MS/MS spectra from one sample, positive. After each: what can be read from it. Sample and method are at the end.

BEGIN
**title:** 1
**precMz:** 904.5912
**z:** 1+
[341.3057 5] = C21H41O3+,
[627.5342 100] = C41H71O4+,
[887.5625 16] = C47H84O13P+ loss of NH3
END
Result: Ion C47H87NO13P+, likely [M+NH4]+ of C47H83O13P; structure open. Likely class: Glycerophospholipids. Confidence 0.99. Observed at 6.0 min.

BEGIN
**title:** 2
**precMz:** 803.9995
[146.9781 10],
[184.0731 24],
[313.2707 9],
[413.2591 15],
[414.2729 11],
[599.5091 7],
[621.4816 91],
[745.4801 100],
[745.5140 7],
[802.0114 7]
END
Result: No annotation. Observed at 6.1 min.

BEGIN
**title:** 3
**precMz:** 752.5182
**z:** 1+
[146.9808 1] = C2H5NaO4P+,
[184.0727 1],
[465.2456 1],
[547.4702 3],
[569.4515 12],
[693.4488 13] = C37H67NaO8P+ loss of C3H9N,
[693.5245 1],
[750.1562 1],
[752.5213 100] = C40H76NNaO8P+ (precursor)
END
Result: Ion C40H76NNaO8P+, likely [M+Na]+ of C40H76NO8P; structure open. Confidence 0.98. Observed at 5.6 min.

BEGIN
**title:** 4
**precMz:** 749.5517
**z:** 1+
[184.0702 2],
[566.4877 17],
[690.4835 22] = C38H70NNaO6P+ loss of C3H9N,
[749.5545 100] = C41H79N2NaO6P+ (precursor)
END
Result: Ion C41H79N2NaO6P+, likely [M+Na]+ of C41H79N2O6P; structure open. Likely class: Sphingolipids. Confidence 0.99. Observed at 5.5 min.

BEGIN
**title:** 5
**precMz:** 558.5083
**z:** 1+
[285.2401 47],
[313.2735 42] = C19H37O3+,
[523.4719 100] = C33H63O4+ loss of H2O + NH3,
[541.4812 4] = C33H65O5+ loss of NH3,
[558.5093 15] = C33H68NO5+ (precursor)
END
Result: [M+NH4]+ of DG 14:0_16:0, C33H64O5 (rule-based lipid annotation). Observed at 7.4 min.

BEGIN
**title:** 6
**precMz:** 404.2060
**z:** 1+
[69.0353 4],
[93.0705 6] = C7H9+,
[105.0709 52] = C8H9+,
[121.0650 38] = C8H9O+,
[129.0552 6] = C6H9O3+,
[147.0648 9] = C6H11O4+,
[267.1229 22] = C14H19O5+,
[369.1695 5] = C22H25O5+ loss of H2O + NH3,
[387.1806 100] = C22H27O6+ loss of NH3,
[404.2072 31] = C22H30NO6+ (precursor)
END
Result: Ion C22H30NO6+, likely [M+NH4]+ of C22H26O6; structure open. Confidence 0.99. Observed at 0.5 min.
Structure candidates for C22H26O6 [M+NH4]+, most likely first: Cc1ccc(C2OC3COC(c4ccc(C)cc4)OC3C(C(O)CO)O2)cc1: 0.47; Cc1cccc(C2OC3COC(c4cccc(C)c4)OC3C(C(O)CO)O2)c1: 0.06; Cc1ccccc1C1OC2COC(c3ccccc3C)OC2C(C(O)CO)O1: 0.05; Cc1ccc(C2OCC(C3OC(c4ccc(C)cc4)OC3C(O)CO)O2)cc1: 0.04; something else: 0.38

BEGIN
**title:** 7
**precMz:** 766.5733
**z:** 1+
[124.9991 2] = C2H6O4P+,
[184.0726 31] = C5H15NO4P+,
[339.2897 1] = C21H39O3+,
[480.3429 2] = C24H51NO6P+,
[526.3279 4] = C28H49NO6P+,
[625.5179 14],
[764.1299 4],
[766.5719 100] = C44H81NO7P+ (precursor)
END
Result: [M+H]+ of PC O-36:5, C44H80NO7P (rule-based lipid annotation). Observed at 6.5 min.

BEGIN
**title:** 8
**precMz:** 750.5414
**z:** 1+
[184.0739 1] = C5H15NO4P+,
[203.1813 2],
[361.2749 30] = C23H37O3+,
[390.2765 22],
[484.2820 3] = C25H43NO6P+,
[609.5219 13],
[732.5314 2] = C43H75NO6P+ loss of H2O,
[750.5421 100] = C43H77NO7P+ (precursor)
END
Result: Ion C43H77NO7P+, likely [M+H]+ of C43H76NO7P; structure open. Likely class: Glycerophospholipids. Confidence 0.99. Observed at 6.8 min.

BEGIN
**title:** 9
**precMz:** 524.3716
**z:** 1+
[86.0973 4] = C5H12N+,
[104.1073 15] = C5H14NO+,
[124.9997 6] = C2H6O4P+,
[184.0728 51] = C5H15NO4P+,
[258.1093 4] = C8H21NO6P+,
[341.3052 8] = C21H41O3+,
[447.2870 4] = C23H44O6P+ loss of C3H11NO,
[506.3600 52] = C26H53NO6P+ loss of H2O,
[522.7042 5],
[524.3704 100] = C26H55NO7P+ (precursor)
END
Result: [M+H]+ of LPC 18:0, C26H54NO7P (rule-based lipid annotation). Observed at 2.3 min.

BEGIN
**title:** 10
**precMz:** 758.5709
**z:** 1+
[86.0981 2],
[124.9999 5] = C2H6O4P+,
[184.0729 37] = C5H15NO4P+,
[184.8581 3],
[184.9657 2],
[185.0645 3],
[185.1686 3],
[496.3382 4] = C24H51NO7P+,
[756.1514 9],
[758.5642 100] = C42H81NO8P+ (precursor)
END
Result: Fragments are those of a phosphatidylcholine. Mass fits PC 34:2, C42H80NO8P, as [M+H]+. Observed at 6.2 min.

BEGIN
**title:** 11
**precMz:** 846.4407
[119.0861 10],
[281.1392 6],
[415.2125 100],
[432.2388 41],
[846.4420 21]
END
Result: Unassigned. Observed at 0.7 min.

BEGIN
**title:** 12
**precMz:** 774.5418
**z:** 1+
[184.0730 2] = C5H15NO4P+,
[385.2736 36],
[390.2775 17],
[508.2812 2] = C27H43NO6P+,
[633.5243 10] = C43H69O3+,
[756.5324 2] = C45H75NO6P+ loss of H2O,
[774.5443 100] = C45H77NO7P+ (precursor)
END
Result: Ion C45H77NO7P+, likely [M+H]+ of C45H76NO7P; structure open. Confidence 1.00. Observed at 6.7 min.

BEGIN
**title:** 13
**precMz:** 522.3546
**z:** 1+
[86.0975 3] = C5H12N+,
[104.1078 13] = C5H14NO+,
[124.9996 4] = C2H6O4P+,
[184.0729 47] = C5H15NO4P+,
[258.1099 2] = C8H21NO6P+,
[339.2888 4] = C21H39O3+,
[445.2728 2] = C23H42O6P+ loss of C3H11NO,
[504.3445 32] = C26H51NO6P+ loss of H2O,
[520.6955 3],
[522.3551 100] = C26H53NO7P+ (precursor)
END
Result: LPC 18:1, C26H52NO7P, [M+H]+; lysophosphatidylcholine by its class-specific fragments. Double-bond position and branching are not determined. Observed at 1.8 min.

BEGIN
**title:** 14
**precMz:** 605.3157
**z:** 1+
[215.1431 14] = C15H19O+,
[223.0516 19] = C11H12O3P+,
[271.2053 30] = C19H27O+,
[279.1139 37],
[297.1253 15],
[335.1766 47],
[343.0858 13],
[493.1905 15],
[549.2523 20],
[605.3143 100] = C33H51O6P2+ (precursor)
END
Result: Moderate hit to Bis (2,4-di-tert-butylphenyl) pentaerythritol diphosphite, CC(C)(C)c1ccc(OP2OCC3(CO2)COP(Oc2ccc(C(C)(C)C)cc2C(C)(C)C)OC3)c(C(C)(C)C)c1; C33H50O6P2 as [M+H]+. The formula is firmer than the structure. Observed at 7.4 min.

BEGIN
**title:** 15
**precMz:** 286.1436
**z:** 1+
[115.0545 15] = C9H7+,
[135.0433 12] = C8H7O2+,
[143.0477 11],
[171.0437 9] = C11H7O2+,
[173.0599 4] = C11H9O2+ (*C=CC=Cc1ccc2c(c1)OCO2),
[201.0534 67] = C12H9O3+ (*C(=O)C=CC=Cc1ccc2c(c1)OCO2),
[286.1425 100] = C17H20NO3+ (precursor)
END
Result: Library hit: Piperine; C17H19NO3; [M+H]+; c12ccc(C=CC=CC(=O)N3CCCCC3)cc1OCO2. Observed at 0.6 min.

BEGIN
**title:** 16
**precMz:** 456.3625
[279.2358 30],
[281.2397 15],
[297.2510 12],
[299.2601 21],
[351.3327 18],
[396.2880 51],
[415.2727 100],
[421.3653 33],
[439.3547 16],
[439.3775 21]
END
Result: Unassigned. Observed at 4.1 min.

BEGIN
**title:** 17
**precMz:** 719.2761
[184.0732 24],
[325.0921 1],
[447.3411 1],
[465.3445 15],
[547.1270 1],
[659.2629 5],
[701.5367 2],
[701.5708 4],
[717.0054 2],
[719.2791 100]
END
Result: Unassigned. Observed at 4.8 min.

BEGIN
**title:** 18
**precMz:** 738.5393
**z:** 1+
[203.1764 1],
[269.2274 1] = C20H29+,
[280.3016 1] = C19H38N+,
[361.2745 27] = C23H37O3+,
[378.2774 19],
[484.2827 3] = C25H43NO6P+,
[597.5237 9] = C40H69O3+,
[720.5331 2] = C42H75NO6P+ loss of H2O,
[738.5424 100] = C42H77NO7P+ (precursor)
END
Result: Ion C42H77NO7P+, likely [M+H]+ of C42H76NO7P; structure open. Confidence 0.99. Observed at 6.9 min.

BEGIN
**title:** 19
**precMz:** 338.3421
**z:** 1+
[57.0725 4],
[69.0716 6],
[83.0865 7] = C6H11+,
[97.1017 6] = C7H13+,
[121.1011 5] = C9H13+,
[135.1162 6] = C10H15+,
[149.1319 5] = C11H17+,
[303.3048 23] = C22H39+ loss of H2O + NH3,
[321.3156 38] = C22H41O+ loss of NH3,
[338.3420 100] = C22H44NO+ (precursor)
END
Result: Ion formula C22H44NO+; adduct and structure open. Confidence 1.00. Observed at 4.5 min.

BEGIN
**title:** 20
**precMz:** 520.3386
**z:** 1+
[86.0984 1],
[104.1077 5] = C5H14NO+,
[124.9992 1] = C2H6O4P+,
[184.0732 22] = C5H15NO4P+,
[461.2531 3],
[502.3264 11] = C26H49NO6P+ loss of H2O,
[518.6890 1],
[520.3392 100] = C26H51NO7P+ (precursor)
END
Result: Fragments are those of a lysophosphatidylcholine. Mass fits LPC 18:2, C26H50NO7P, as [M+H]+. Observed at 1.5 min.

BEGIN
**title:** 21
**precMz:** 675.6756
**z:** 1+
[303.3048 7] = C22H39+,
[321.3150 14] = C22H41O+,
[338.3416 100] = C22H44NO+,
[675.6750 31] = C44H87N2O2+ (precursor)
END
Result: Ion formula C44H87N2O2+; adduct and structure open. Confidence 0.98. Observed at 4.5 min.

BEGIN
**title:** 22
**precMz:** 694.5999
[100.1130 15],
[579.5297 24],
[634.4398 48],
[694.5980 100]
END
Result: Not annotated. Observed at 2.5 min.

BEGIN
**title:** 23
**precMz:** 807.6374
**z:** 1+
[504.3463 1] = C26H51NO6P+,
[579.5385 2],
[624.5674 18],
[720.5545 2],
[748.5625 24] = C42H80NNaO6P+ loss of C3H9N,
[807.6341 100] = C45H89N2NaO6P+ (precursor)
END
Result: Lipid SM 40:2;O2 (C45H89N2O6P, [M+Na]+); chains and positions are not fixed. Confidence 0.97. Observed at 7.2 min.

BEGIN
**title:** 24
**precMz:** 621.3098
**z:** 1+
[223.0513 12] = C11H12O3P+,
[271.2053 11] = C19H27O+,
[279.1144 14] = C15H20O3P+,
[335.1772 15],
[397.0601 5] = C17H19O7P2+,
[433.1533 7] = C19H31O7P2+,
[453.1225 20] = C21H27O7P2+,
[509.1844 52] = C25H35O7P2+,
[565.2471 37] = C29H43O7P2+ loss of C4H8,
[621.3091 100] = C33H51O7P2+ (precursor)
END
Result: Ion C33H51O7P2+, likely [M+H]+ of C33H50O7P2; structure open. Confidence 0.95. Observed at 4.7 min.
Structure candidates for C33H50O7P2 [M+H]+, most likely first: CC(C)(C)c1ccc(OP2OCC3(CO2)COP(=O)(Oc2ccc(C(C)(C)C)cc2C(C)(C)C)OC3)c(C(C)(C)C)c1: 0.30; CC(C)(C)c1ccc(OP2(=O)OCC3(CO2)COP(=O)(c2ccc(C(C)(C)C)cc2C(C)(C)C)OC3)c(C(C)(C)C)c1 (in silico): 0.04; something else: 0.66

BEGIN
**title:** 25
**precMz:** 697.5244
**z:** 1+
[514.4588 23],
[638.4513 37] = C34H66NNaO6P+ loss of C3H9N,
[697.5251 100] = C37H75N2NaO6P+ (precursor)
END
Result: Lipid SM 32:1;O2 (C37H75N2O6P, [M+Na]+); chains and positions are not fixed. Confidence 0.96. Observed at 5.0 min.

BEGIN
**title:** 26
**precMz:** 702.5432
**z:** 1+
[311.2586 5] = C19H35O3+,
[313.2738 8] = C19H37O3+,
[339.2890 33] = C21H39O3+,
[364.2607 15] = C18H39NO4P+,
[390.2772 5] = C20H41NO4P+,
[392.2912 3] = C20H43NO4P+,
[462.3014 2] = C23H45NO6P+,
[561.5238 12] = C37H69O3+,
[702.5397 100] = C39H77NO7P+ (precursor)
END
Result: Ion C39H77NO7P+, likely [M+H]+ of C39H76NO7P; structure open. Likely class: Glycerophospholipids. Confidence 1.00. Observed at 7.2 min.

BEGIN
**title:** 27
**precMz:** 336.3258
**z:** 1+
[69.0714 4],
[81.0710 5] = C6H9+,
[83.0867 3] = C6H11+,
[95.0861 5] = C7H11+,
[109.1016 4] = C8H13+,
[123.1174 3] = C9H15+,
[135.1167 3] = C10H15+,
[301.2891 14] = C22H37+ loss of H2O + NH3,
[319.2999 50] = C22H39O+ loss of NH3,
[336.3251 100] = C22H42NO+ (precursor)
END
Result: Ion formula C22H42NO+; adduct and structure open. Confidence 0.99. Observed at 3.9 min.

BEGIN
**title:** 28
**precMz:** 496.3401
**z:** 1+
[86.0980 6],
[104.1079 20] = C5H14NO+,
[125.0000 9] = C2H6O4P+,
[184.0733 74] = C5H15NO4P+,
[258.1102 4] = C8H21NO6P+,
[313.2741 10] = C19H37O3+,
[419.2555 5] = C21H40O6P+ loss of C3H11NO,
[478.3293 56] = C24H49NO6P+ loss of H2O,
[494.7639 6],
[496.3397 100] = C24H51NO7P+ (precursor)
END
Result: lysophosphatidylcholine; LPC 16:0; C24H50NO7P; [M+H]+. The spectrum gives chain length, not branching or attachment site. Observed at 1.5 min.

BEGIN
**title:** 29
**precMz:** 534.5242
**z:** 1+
[252.2679 13] = C17H34N+,
[264.2685 99] = C18H34N+,
[282.2791 20] = C18H36NO+,
[504.5123 5] = C34H66NO+ loss of CH2O,
[516.5131 15] = C35H66NO+ loss of H2O,
[534.5234 100] = C35H68NO2+ (precursor)
END
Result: Ion formula C35H68NO2+; adduct and structure open. Confidence 1.00. Observed at 7.1 min.

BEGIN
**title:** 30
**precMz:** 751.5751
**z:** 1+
[568.5035 17],
[692.4956 27] = C38H72NNaO6P+ loss of C3H9N,
[751.5702 100] = C41H81N2NaO6P+ (precursor)
END
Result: Lipid SM 36:2;O2 (C41H81N2O6P, [M+Na]+); chains and positions are not fixed. Confidence 0.96. Observed at 6.0 min.

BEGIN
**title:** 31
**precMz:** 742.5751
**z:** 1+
[124.9998 2] = C2H6O4P+,
[184.0729 33] = C5H15NO4P+,
[480.3446 2] = C24H51NO6P+,
[502.3282 3] = C26H49NO6P+,
[601.5180 24] = C39H69O4+,
[740.2034 3],
[742.5711 100] = C42H81NO7P+ (precursor)
END
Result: Level 3: PC O-34:3 | C42H80NO7P | [M+H]+. Observed at 6.5 min.

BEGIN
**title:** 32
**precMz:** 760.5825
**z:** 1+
[125.0001 2] = C2H6O4P+,
[184.0735 23] = C5H15NO4P+,
[496.3395 1] = C24H51NO7P+,
[758.1628 4],
[760.5845 100] = C42H83NO8P+ (precursor)
END
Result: Level 3: PC 34:1 | C42H82NO8P | [M+H]+. Observed at 6.6 min.

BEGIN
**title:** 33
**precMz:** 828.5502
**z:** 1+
[146.9801 1],
[623.5057 2],
[645.4847 16],
[769.4771 17] = C43H71NaO8P+ loss of C3H9N,
[770.5666 2],
[828.5507 100] = C46H80NNaO8P+ (precursor)
END
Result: Ion C46H80NNaO8P+, likely [M+Na]+ of C46H80NO8P; structure open. Confidence 0.92. Observed at 6.1 min.

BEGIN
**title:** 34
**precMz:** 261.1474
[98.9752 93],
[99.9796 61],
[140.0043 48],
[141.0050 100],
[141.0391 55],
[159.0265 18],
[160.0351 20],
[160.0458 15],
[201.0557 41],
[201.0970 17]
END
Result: No annotation. Observed at 5.1 min.

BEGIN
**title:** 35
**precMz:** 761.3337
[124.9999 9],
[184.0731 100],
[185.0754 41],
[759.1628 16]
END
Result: Unknown. Observed at 6.6 min.

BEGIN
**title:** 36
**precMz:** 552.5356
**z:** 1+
[252.2684 20] = C17H34N+,
[264.2682 100] = C18H34N+,
[270.2782 5] = C17H36NO+,
[282.2792 30] = C18H36NO+,
[504.5126 10] = C34H66NO+ loss of CH4O2,
[516.5129 29] = C35H66NO+ loss of 2 H2O,
[534.5227 96] = C35H68NO2+ loss of H2O,
[552.5332 28] = C35H70NO3+ (precursor)
END
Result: Level 3: Cer 18:1;O2/17:0 | C35H69NO3 | [M+H]+. Observed at 7.2 min.

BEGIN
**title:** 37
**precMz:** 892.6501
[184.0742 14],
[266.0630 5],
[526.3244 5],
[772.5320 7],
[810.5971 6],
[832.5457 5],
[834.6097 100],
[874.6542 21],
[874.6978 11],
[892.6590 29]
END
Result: No confident match or formula. Observed at 6.8 min.

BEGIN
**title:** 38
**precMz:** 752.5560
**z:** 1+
[203.1790 2] = C15H23+,
[294.3160 2] = C20H40N+,
[307.2991 2] = C21H39O+,
[361.2737 45] = C23H37O3+,
[392.2922 32],
[484.2815 4] = C25H43NO6P+,
[611.5383 18] = C41H71O3+,
[734.5502 3] = C43H77NO6P+ loss of H2O,
[752.5576 100] = C43H79NO7P+ (precursor)
END
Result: Lipid PE O-38:5 (C43H78NO7P, [M+H]+); chains and positions are not fixed. Confidence 0.99. Observed at 7.3 min.

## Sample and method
Source given for the study: Homo sapiens
Dataset: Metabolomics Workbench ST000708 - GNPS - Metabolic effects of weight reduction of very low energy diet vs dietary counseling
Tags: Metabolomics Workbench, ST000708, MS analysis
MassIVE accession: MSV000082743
